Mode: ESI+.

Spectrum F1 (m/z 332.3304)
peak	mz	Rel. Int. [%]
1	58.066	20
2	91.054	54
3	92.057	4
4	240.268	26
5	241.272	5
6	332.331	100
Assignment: [M]+ of C23H42N: Benzyl-dimethyl-tetradecylammonium, CCCCCCCCCCCCCC[N+](C)(C)Cc1ccccc1, or an isomer much like it. Class: Benzene and substituted derivatives. RT 5.3 min.
Peak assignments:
58.066 = C3H8N+
91.054 = C7H7+
240.268 = C16H34N+ (C7H8 lost)
332.331 = C23H42N+ precursor
Chance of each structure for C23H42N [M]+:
0.97 Benzyl-dimethyl-tetradecylammonium, CCCCCCCCCCCCCC[N+](C)(C)Cc1ccccc1
0.03 something else

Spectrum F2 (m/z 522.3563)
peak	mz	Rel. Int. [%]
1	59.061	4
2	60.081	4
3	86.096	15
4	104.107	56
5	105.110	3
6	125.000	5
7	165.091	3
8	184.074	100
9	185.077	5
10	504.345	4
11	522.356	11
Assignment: LPC 18:1, C26H52NO7P, [M+H]+; lysophosphatidylcholine by its class-specific fragments. RT 5.4 min.
Peak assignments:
86.096 = C5H12N+
104.107 = C5H14NO+
125.000 = C2H6O4P+
184.074 = C5H15NO4P+
522.356 = C26H53NO7P+ precursor

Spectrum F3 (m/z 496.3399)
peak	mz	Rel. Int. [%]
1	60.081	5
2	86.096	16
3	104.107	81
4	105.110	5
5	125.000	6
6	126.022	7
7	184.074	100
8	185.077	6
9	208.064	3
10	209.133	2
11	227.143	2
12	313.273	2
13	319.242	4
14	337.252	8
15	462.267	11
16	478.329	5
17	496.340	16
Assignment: Fragments are those of a lysophosphatidylcholine. Mass fits LPC 16:0, C24H50NO7P, as [M+H]+. Branching and the place of the chain on the backbone are not determined. RT 5.3 min.
Peak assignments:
60.081 = C3H10N+
86.096 = C5H12N+
104.107 = C5H14NO+
125.000 = C2H6O4P+
184.074 = C5H15NO4P+
337.252 = C17H38O4P+ (C7H13NO3 lost)
478.329 = C24H49NO6P+ (H2O lost)
496.340 = C24H51NO7P+ precursor

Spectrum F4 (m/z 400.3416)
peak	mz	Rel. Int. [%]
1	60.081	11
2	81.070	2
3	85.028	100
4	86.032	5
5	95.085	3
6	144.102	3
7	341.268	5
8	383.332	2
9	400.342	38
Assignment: Ion formula C23H46NO4+; adduct and structure open. Class: Fatty Acyls. RT 5.2 min.
Peak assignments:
60.081 = C3H10N+
85.028 = C4H5O2+
341.268 = C20H37O4+ (C3H9N lost)
400.342 = C23H46NO4+ precursor

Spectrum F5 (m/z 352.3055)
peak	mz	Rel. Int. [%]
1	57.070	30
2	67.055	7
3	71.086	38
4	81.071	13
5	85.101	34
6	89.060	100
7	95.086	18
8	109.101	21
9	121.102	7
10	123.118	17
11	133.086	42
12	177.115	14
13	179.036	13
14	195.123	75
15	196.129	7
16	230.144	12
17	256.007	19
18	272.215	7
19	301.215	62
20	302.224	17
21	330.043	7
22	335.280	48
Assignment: Likely formula C18H38O5 ([M+NH4]+, ion C18H42NO5+). Class: Organooxygen compounds. RT 5.2 min.
Peak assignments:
57.070 = C4H9+
67.055 = C5H7+
71.086 = C5H11+
81.071 = C6H9+
85.101 = C6H13+
95.086 = C7H11+
109.101 = C8H13+
121.102 = C9H13+
195.123 = C8H19O5+ (C10H23N lost)
335.280 = C18H39O5+ (NH3 lost)
Chance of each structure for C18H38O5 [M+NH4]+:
0.32 2-[2-[2-(2-decoxyethoxy)ethoxy]ethoxy]ethanol, CCCCCCCCCCOCCOCCOCCOCCO
0.03 2-[2-[2-[2-(8-methylnonoxy)ethoxy]ethoxy]ethoxy]ethanol, CC(C)CCCCCCCOCCOCCOCCOCCO
0.65 something else

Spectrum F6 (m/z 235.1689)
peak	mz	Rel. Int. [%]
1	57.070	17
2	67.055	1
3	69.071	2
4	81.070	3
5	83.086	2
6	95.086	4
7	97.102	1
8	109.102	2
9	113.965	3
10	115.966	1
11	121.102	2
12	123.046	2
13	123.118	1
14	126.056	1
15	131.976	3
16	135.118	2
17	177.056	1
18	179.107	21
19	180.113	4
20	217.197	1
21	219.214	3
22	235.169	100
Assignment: Ion formula C15H23O2+; adduct and structure open. RT 5.3 min.
Peak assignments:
57.070 = C4H9+ (C11H14O2 lost)
69.071 = C5H9+ (C10H14O2 lost)
81.070 = C6H9+ (C9H14O2 lost)
83.086 = C6H11+ (C9H12O2 lost)
95.086 = C7H11+ (C8H12O2 lost)
109.102 = C8H13+ (C7H10O2 lost)
121.102 = C9H13+ (C6H10O2 lost)
123.118 = C9H15+ (C6H8O2 lost)
179.107 = C11H15O2+ (C4H8 lost)
235.169 = C15H23O2+ precursor

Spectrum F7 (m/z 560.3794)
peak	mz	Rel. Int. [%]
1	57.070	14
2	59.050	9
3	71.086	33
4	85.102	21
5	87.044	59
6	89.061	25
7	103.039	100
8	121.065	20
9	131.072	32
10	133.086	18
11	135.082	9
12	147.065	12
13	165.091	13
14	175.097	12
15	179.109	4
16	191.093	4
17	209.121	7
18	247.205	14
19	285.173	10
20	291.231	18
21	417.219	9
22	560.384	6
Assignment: Ion formula C29H54NO9+; adduct and structure open. RT 5.4 min.
Peak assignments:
57.070 = C4H9+
59.050 = C3H7O+
71.086 = C5H11+
85.102 = C6H13+
87.044 = C4H7O2+
89.061 = C4H9O2+
103.039 = C4H7O3+
121.065 = C8H9O+
133.086 = C6H13O3+
147.065 = C6H11O4+
165.091 = C10H13O2+
175.097 = C8H15O4+
247.205 = C17H27O+
291.231 = C19H31O2+
560.384 = C29H54NO9+ precursor

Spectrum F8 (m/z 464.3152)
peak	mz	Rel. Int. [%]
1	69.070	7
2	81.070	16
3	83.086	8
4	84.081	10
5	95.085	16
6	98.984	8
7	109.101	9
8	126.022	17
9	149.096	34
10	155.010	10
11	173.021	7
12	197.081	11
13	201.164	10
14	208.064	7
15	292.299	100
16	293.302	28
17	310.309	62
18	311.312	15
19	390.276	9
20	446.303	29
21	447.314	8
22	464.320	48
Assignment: [M+H]+ of C23H46NO6P. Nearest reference: LPE O-18:2; the fit is partial. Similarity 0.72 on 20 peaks. RT 5.3 min.
Peak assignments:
81.070 = C6H9+
83.086 = C6H11+
84.081 = C5H10N+
95.085 = C7H11+
98.984 = H4O4P+
109.101 = C8H13+
155.010 = C3H8O5P+
173.021 = C3H10O6P+
292.299 = C20H38N+ (C3H9O6P lost)
310.309 = C20H40NO+ (C3H7O5P lost)
390.276 = C20H41NO4P+ (C3H6O2 lost)
446.303 = C23H45NO5P+ (H2O lost)

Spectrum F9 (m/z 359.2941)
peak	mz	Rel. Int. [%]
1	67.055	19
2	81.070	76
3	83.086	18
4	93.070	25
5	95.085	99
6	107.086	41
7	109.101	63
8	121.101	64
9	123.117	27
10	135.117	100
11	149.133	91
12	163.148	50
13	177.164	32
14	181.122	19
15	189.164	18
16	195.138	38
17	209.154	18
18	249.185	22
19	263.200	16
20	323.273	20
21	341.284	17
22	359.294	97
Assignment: Ion formula C24H39O2+; adduct and structure open. Class: Steroids and steroid derivatives. RT 5.4 min.
Peak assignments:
67.055 = C5H7+
81.070 = C6H9+
83.086 = C6H11+
93.070 = C7H9+
95.085 = C7H11+
107.086 = C8H11+
109.101 = C8H13+
121.101 = C9H13+
123.117 = C9H15+
135.117 = C10H15+
149.133 = C11H17+
163.148 = C12H19+ (C12H20O2 lost)
177.164 = C13H21+ (C11H18O2 lost)
181.122 = C11H17O2+ (C13H22 lost)
189.164 = C14H21+ (C10H18O2 lost)
195.138 = C12H19O2+ (C12H20 lost)
209.154 = C13H21O2+ (C11H18 lost)
249.185 = C16H25O2+ (C8H14 lost)
263.200 = C17H27O2+ (C7H12 lost)
323.273 = C24H35+ (2 H2O lost)
341.284 = C24H37O+ (H2O lost)
359.294 = C24H39O2+ precursor

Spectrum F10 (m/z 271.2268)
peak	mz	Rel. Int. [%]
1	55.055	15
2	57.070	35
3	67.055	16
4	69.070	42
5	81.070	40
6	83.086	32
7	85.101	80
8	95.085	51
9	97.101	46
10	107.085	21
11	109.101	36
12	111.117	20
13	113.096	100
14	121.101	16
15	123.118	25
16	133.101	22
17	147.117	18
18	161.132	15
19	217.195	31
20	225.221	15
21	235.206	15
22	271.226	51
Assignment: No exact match. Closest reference: 9,10-Dihydroxystearic acid, CCCCCCCCC(O)C(O)CCCCCCCC(=O)O ([M+H-H2O]+ 299.2581), shifted by -28.0313 (-C2H4). That gives C16H31O3+. The link is tentative. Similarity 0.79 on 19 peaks. RT 5.3 min.
Peak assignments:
55.055 = C4H7+
57.070 = C4H9+
67.055 = C5H7+
69.070 = C5H9+
81.070 = C6H9+ (C10H22O3 lost)
83.086 = C6H11+ (C10H20O3 lost)
85.101 = C6H13+ (C10H18O3 lost)
95.085 = C7H11+ (C9H20O3 lost)
97.101 = C7H13+ (C9H18O3 lost)
109.101 = C8H13+ (C8H18O3 lost)
111.117 = C8H15+ (C8H16O3 lost)
113.096 = C7H13O+ (C9H18O2 lost)
133.101 = C10H13+ (C6H18O3 lost)
147.117 = C11H15+ (C5H16O3 lost)
217.195 = C16H25+ (3 H2O lost)
225.221 = C15H29O+ (CH2O2 lost)
235.206 = C16H27O+ (2 H2O lost)
271.226 = C16H31O3+ precursor

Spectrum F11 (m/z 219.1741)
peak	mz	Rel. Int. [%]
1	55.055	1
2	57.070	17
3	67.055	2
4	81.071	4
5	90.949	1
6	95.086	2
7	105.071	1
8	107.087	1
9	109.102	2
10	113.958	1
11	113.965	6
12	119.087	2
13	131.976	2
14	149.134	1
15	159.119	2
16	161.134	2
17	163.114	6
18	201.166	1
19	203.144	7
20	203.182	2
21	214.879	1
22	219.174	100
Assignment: Ion formula C15H23O+; adduct and structure open. RT 5.4 min.
Peak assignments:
55.055 = C4H7+ (C11H16O lost)
57.070 = C4H9+ (C11H14O lost)
67.055 = C5H7+ (C10H16O lost)
81.071 = C6H9+ (C9H14O lost)
95.086 = C7H11+ (C8H12O lost)
105.071 = C8H9+ (C7H14O lost)
109.102 = C8H13+ (C7H10O lost)
119.087 = C9H11+ (C6H12O lost)
203.144 = C14H19O+ (CH4 lost)
219.174 = C15H23O+ precursor

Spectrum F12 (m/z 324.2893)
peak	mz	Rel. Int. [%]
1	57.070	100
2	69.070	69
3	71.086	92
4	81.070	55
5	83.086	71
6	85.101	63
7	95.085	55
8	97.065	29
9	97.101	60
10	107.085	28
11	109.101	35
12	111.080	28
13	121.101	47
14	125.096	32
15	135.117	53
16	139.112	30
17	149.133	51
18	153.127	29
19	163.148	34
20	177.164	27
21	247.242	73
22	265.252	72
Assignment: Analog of FA 18:1 amide; mass difference +42.0106, +C2H2O. So [M+H]+ of C20H37NO2. Reads as an acetyl group added. The link is tentative. RT 5.5 min.
Peak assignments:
57.070 = C4H9+
69.070 = C5H9+
71.086 = C5H11+
81.070 = C6H9+
83.086 = C6H11+
85.101 = C6H13+
95.085 = C7H11+
97.065 = C6H9O+
97.101 = C7H13+
107.085 = C8H11+
109.101 = C8H13+
111.080 = C7H11O+
121.101 = C9H13+
125.096 = C8H13O+ (C12H25NO lost)
135.117 = C10H15+ (C10H23NO2 lost)
139.112 = C9H15O+ (C11H23NO lost)
149.133 = C11H17+ (C9H21NO2 lost)
153.127 = C10H17O+ (C10H21NO lost)
163.148 = C12H19+ (C8H19NO2 lost)
177.164 = C13H21+ (C7H17NO2 lost)
247.242 = C18H31+ (C2H7NO2 lost)
265.252 = C18H33O+ (C2H5NO lost)

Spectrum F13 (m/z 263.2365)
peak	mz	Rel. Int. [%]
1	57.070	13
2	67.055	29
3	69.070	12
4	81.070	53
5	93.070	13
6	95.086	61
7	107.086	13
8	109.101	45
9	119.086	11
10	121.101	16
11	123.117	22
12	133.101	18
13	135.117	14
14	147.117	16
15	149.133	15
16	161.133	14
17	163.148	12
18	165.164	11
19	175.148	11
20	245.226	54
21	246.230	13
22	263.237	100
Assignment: Ion formula C18H31O+; adduct and structure open. Class: Fatty Acyls. RT 5.3 min.
Peak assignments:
57.070 = C4H9+
67.055 = C5H7+ (C13H24O lost)
69.070 = C5H9+ (C13H22O lost)
81.070 = C6H9+ (C12H22O lost)
93.070 = C7H9+ (C11H22O lost)
95.086 = C7H11+ (C11H20O lost)
107.086 = C8H11+ (C10H20O lost)
109.101 = C8H13+ (C10H18O lost)
119.086 = C9H11+ (C9H20O lost)
121.101 = C9H13+ (C9H18O lost)
123.117 = C9H15+ (C9H16O lost)
133.101 = C10H13+ (C8H18O lost)
135.117 = C10H15+ (C8H16O lost)
147.117 = C11H15+ (C7H16O lost)
149.133 = C11H17+ (C7H14O lost)
161.133 = C12H17+ (C6H14O lost)
163.148 = C12H19+ (C6H12O lost)
165.164 = C12H21+ (C6H10O lost)
175.148 = C13H19+ (C5H12O lost)
245.226 = C18H29+ (H2O lost)
263.237 = C18H31O+ precursor

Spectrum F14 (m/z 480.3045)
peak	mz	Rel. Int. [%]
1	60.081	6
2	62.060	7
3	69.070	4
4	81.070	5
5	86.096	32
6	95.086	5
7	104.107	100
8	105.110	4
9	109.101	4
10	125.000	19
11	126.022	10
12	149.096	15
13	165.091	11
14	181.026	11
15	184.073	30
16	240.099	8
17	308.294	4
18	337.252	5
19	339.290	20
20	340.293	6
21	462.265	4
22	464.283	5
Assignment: Ion formula C23H47NO7P+; adduct and structure open. Class: Glycerophospholipids. RT 5.2 min.
Peak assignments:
60.081 = C3H10N+
62.060 = C2H8NO+
69.070 = C5H9+
81.070 = C6H9+
86.096 = C5H12N+
95.086 = C7H11+
104.107 = C5H14NO+
125.000 = C2H6O4P+
149.096 = C10H13O+
165.091 = C10H13O2+
181.026 = C5H10O5P+
184.073 = C5H15NO4P+
240.099 = C8H19NO5P+
308.294 = C20H38NO+ (C3H9O6P lost)
337.252 = C17H38O4P+ (C6H9NO3 lost)
339.290 = C21H39O3+ (C2H8NO4P lost)

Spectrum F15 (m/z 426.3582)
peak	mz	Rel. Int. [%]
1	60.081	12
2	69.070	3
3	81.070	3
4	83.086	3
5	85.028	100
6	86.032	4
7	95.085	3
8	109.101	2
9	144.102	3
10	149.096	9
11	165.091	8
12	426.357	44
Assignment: Ion formula C25H48NO4+; adduct and structure open. Class: Fatty Acyls. RT 5.3 min.
Peak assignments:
60.081 = C3H10N+
85.028 = C4H5O2+
149.096 = C10H13O+
165.091 = C10H13O2+
426.357 = C25H48NO4+ precursor

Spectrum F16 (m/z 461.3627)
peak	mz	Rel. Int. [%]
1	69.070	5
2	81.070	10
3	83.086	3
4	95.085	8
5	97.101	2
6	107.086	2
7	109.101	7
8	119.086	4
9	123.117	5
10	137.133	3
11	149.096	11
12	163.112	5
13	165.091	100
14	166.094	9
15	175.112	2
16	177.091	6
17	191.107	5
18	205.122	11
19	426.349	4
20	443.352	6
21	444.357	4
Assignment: Ion formula C29H49O4+; adduct and structure open. Class: Prenol lipids. RT 5.5 min.
Peak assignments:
69.070 = C5H9+
81.070 = C6H9+
95.085 = C7H11+
109.101 = C8H13+
119.086 = C9H11+
123.117 = C9H15+
149.096 = C10H13O+
163.112 = C11H15O+
165.091 = C10H13O2+
177.091 = C11H13O2+
191.107 = C12H15O2+
205.122 = C13H17O2+
443.352 = C29H47O3+ (H2O lost)

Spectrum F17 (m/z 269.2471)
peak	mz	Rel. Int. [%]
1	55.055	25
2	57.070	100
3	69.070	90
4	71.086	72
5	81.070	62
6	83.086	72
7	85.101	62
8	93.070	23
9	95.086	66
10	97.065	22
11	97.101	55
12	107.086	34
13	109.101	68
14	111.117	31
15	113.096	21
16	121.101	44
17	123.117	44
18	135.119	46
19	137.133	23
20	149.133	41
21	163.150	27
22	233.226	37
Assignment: Ion formula C17H33O2+; adduct and structure open. Class: Fatty Acyls. RT 5.4 min.
Peak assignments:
55.055 = C4H7+
57.070 = C4H9+
69.070 = C5H9+
71.086 = C5H11+ (C12H22O2 lost)
81.070 = C6H9+ (C11H24O2 lost)
83.086 = C6H11+ (C11H22O2 lost)
85.101 = C6H13+ (C11H20O2 lost)
93.070 = C7H9+ (C10H24O2 lost)
95.086 = C7H11+ (C10H22O2 lost)
97.065 = C6H9O+ (C11H24O lost)
97.101 = C7H13+ (C10H20O2 lost)
107.086 = C8H11+ (C9H22O2 lost)
109.101 = C8H13+ (C9H20O2 lost)
111.117 = C8H15+ (C9H18O2 lost)
113.096 = C7H13O+ (C10H20O lost)
121.101 = C9H13+ (C8H20O2 lost)
123.117 = C9H15+ (C8H18O2 lost)
137.133 = C10H17+ (C7H16O2 lost)
233.226 = C17H29+ (2 H2O lost)
Chance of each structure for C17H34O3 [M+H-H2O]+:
0.07 methyl 7-hydroxyhexadecanoate, CCCCCCCCCC(O)CCCCCC(=O)OC
0.07 methyl 10-hydroxyhexadecanoate, CCCCCCC(O)CCCCCCCCC(=O)OC
0.06 methyl 8-hydroxyhexadecanoate, CCCCCCCCC(O)CCCCCCC(=O)OC
0.05 methyl 6-hydroxyhexadecanoate, CCCCCCCCCCC(O)CCCCC(=O)OC
0.03 methyl 9-hydroxyhexadecanoate, CCCCCCCC(O)CCCCCCCC(=O)OC
0.72 something else

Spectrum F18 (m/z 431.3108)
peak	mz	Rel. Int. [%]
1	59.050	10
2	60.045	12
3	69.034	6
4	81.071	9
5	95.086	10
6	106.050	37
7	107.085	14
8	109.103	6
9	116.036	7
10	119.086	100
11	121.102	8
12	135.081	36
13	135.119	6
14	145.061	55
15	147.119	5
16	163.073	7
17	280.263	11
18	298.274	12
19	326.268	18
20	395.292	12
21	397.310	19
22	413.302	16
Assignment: Likely formula C22H42N2O6 ([M+H]+, ion C22H43N2O6+). Class: Carboxylic acids and derivatives. RT 5.2 min.
Peak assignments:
59.050 = C3H7O+
60.045 = C2H6NO+
69.034 = C4H5O+
81.071 = C6H9+
95.086 = C7H11+
106.050 = C3H8NO3+
107.085 = C8H11+
119.086 = C9H11+
121.102 = C9H13+
135.081 = C9H11O+
145.061 = C5H9N2O3+
280.263 = C18H34NO+ (C4H9NO5 lost)
298.274 = C18H36NO2+ (C4H7NO4 lost)
326.268 = C19H36NO3+ (C3H7NO3 lost)
395.292 = C22H39N2O4+ (2 H2O lost)
413.302 = C22H41N2O5+ (H2O lost)
Chance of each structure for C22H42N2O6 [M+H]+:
0.17 N-3-hydroxy-13-methyl-hexadecanoyl glycyl-serine, CC(C)CCCCCCCCCCCC(O)CC(=O)NCC(=O)NC(CO)C(=O)O
0.03 CCCCCCCCCCCCCCC(O)CC(=O)NCC(=O)NC(CO)C(=O)O (in silico)
0.80 something else

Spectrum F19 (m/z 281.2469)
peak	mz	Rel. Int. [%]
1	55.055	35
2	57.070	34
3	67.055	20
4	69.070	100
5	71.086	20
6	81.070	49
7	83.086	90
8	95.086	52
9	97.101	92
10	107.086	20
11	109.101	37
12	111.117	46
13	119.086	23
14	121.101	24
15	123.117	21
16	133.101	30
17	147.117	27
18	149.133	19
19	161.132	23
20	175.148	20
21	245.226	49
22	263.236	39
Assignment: Ion formula C18H33O2+; adduct and structure open. Class: Fatty Acyls. RT 5.3 min.
Peak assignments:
55.055 = C4H7+
57.070 = C4H9+
67.055 = C5H7+
69.070 = C5H9+
71.086 = C5H11+
81.070 = C6H9+
83.086 = C6H11+ (C12H22O2 lost)
95.086 = C7H11+ (C11H22O2 lost)
97.101 = C7H13+ (C11H20O2 lost)
107.086 = C8H11+ (C10H22O2 lost)
109.101 = C8H13+ (C10H20O2 lost)
111.117 = C8H15+ (C10H18O2 lost)
119.086 = C9H11+ (C9H22O2 lost)
121.101 = C9H13+ (C9H20O2 lost)
123.117 = C9H15+ (C9H18O2 lost)
133.101 = C10H13+ (C8H20O2 lost)
147.117 = C11H15+ (C7H18O2 lost)
149.133 = C11H17+ (C7H16O2 lost)
245.226 = C18H29+ (2 H2O lost)
263.236 = C18H31O+ (H2O lost)

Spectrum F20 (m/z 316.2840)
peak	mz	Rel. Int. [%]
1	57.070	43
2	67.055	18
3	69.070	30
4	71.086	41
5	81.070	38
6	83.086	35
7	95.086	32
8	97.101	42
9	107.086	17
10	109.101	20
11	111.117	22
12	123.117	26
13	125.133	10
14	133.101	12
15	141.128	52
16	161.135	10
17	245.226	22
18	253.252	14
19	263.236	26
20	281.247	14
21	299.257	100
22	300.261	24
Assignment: Ion formula C18H38NO3+; adduct and structure open. RT 5.5 min.
Peak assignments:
57.070 = C4H9+
67.055 = C5H7+
69.070 = C5H9+
71.086 = C5H11+
81.070 = C6H9+
83.086 = C6H11+
95.086 = C7H11+
97.101 = C7H13+
107.086 = C8H11+
109.101 = C8H13+
111.117 = C8H15+
123.117 = C9H15+ (C9H23NO3 lost)
125.133 = C9H17+ (C9H21NO3 lost)
133.101 = C10H13+ (C8H25NO3 lost)
141.128 = C9H17O+ (C9H21NO2 lost)
245.226 = C18H29+ (H9NO3 lost)
253.252 = C17H33O+ (CH5NO2 lost)
263.236 = C18H31O+ (2 H2O + NH3 lost)
281.247 = C18H33O2+ (H2O + NH3 lost)
299.257 = C18H35O3+ (NH3 lost)

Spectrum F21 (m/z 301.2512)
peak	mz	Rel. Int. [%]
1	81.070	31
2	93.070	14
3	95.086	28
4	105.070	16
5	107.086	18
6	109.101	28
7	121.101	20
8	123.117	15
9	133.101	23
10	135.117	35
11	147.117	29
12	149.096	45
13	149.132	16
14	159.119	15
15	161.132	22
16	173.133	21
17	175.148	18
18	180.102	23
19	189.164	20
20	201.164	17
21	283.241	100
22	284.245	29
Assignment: No confident match or formula. RT 5.4 min.

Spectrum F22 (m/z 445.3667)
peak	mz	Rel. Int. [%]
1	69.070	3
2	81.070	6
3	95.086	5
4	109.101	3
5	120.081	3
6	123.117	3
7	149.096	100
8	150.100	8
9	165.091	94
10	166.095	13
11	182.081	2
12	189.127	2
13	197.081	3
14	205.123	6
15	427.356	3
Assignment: Ion formula C29H49O3+; adduct and structure open. Class: Prenol lipids. RT 5.5 min.
Peak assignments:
81.070 = C6H9+
95.086 = C7H11+
149.096 = C10H13O+
165.091 = C10H13O2+
205.123 = C13H17O2+

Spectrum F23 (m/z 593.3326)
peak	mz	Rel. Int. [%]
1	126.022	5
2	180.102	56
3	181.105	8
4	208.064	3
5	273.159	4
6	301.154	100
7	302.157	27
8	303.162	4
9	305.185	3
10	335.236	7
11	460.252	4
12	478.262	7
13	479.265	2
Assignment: Likely formula C33H44N4O6 ([M+H]+, ion C33H45N4O6+). Class: Tetrapyrroles and derivatives. RT 5.4 min.
Peak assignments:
180.102 = C10H14NO2+
301.154 = C17H21N2O3+
335.236 = C24H31O+
Chance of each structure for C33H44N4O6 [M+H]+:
0.45 Urobilinogen, CCC1=C(C)C(Cc2[nH]c(Cc3[nH]c(CC4NC(=O)C(C)=C4CC)c(C)c3CCC(=O)O)c(CCC(=O)O)c2C)NC1=O
0.55 something else

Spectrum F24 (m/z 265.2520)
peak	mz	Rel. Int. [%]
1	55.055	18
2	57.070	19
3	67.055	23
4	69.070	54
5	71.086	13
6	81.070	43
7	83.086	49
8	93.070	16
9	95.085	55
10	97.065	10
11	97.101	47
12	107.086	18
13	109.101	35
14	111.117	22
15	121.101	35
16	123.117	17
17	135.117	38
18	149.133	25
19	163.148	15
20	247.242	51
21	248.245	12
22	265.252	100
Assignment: Ion formula C18H33O+; adduct and structure open. Class: Fatty Acyls. RT 5.5 min.
Peak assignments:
55.055 = C4H7+
57.070 = C4H9+
67.055 = C5H7+ (C13H26O lost)
69.070 = C5H9+ (C13H24O lost)
71.086 = C5H11+ (C13H22O lost)
81.070 = C6H9+ (C12H24O lost)
83.086 = C6H11+ (C12H22O lost)
93.070 = C7H9+ (C11H24O lost)
95.085 = C7H11+ (C11H22O lost)
97.065 = C6H9O+ (C12H24 lost)
97.101 = C7H13+ (C11H20O lost)
107.086 = C8H11+ (C10H22O lost)
109.101 = C8H13+ (C10H20O lost)
111.117 = C8H15+ (C10H18O lost)
121.101 = C9H13+ (C9H20O lost)
123.117 = C9H15+ (C9H18O lost)
135.117 = C10H15+ (C8H18O lost)
149.133 = C11H17+ (C7H16O lost)
163.148 = C12H19+ (C6H14O lost)
247.242 = C18H31+ (H2O lost)
265.252 = C18H33O+ precursor

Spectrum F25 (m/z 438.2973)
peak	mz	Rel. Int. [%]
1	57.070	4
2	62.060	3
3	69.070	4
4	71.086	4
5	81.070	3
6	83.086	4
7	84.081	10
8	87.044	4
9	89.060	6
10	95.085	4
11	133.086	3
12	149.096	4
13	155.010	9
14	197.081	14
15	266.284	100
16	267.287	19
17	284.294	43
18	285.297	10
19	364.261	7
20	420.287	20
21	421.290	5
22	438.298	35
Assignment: Level 3: C21H44NO6P | [M+H]+ | LPE O-16:1 or isomer. (ether lysophosphatidylethanolamine). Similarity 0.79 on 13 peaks. RT 5.2 min.
Peak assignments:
81.070 = C6H9+
83.086 = C6H11+
84.081 = C5H10N+
95.085 = C7H11+
155.010 = C3H8O5P+
266.284 = C18H36N+ (C3H9O6P lost)
284.294 = C18H38NO+ (C3H7O5P lost)
364.261 = C18H39NO4P+ (C3H6O2 lost)
420.287 = C21H43NO5P+ (H2O lost)
438.298 = C21H45NO6P+ precursor

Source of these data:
Organism or sample type: Mus musculus
MS platform: Q-Exactive
Preparation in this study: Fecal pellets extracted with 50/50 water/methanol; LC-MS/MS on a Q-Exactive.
This injection: dose: 8 weeks; genotype: LDLR knockout; medium: high-fat diet; treatment: room air control; time: collection 8; latitude and longitude as deposited: 32.84 N, 117.26 W; cage: 3; setting: On counter; extract: 50/50 water/methanol; material: feces
Data set: Mouse Fecal Metabolites
Repository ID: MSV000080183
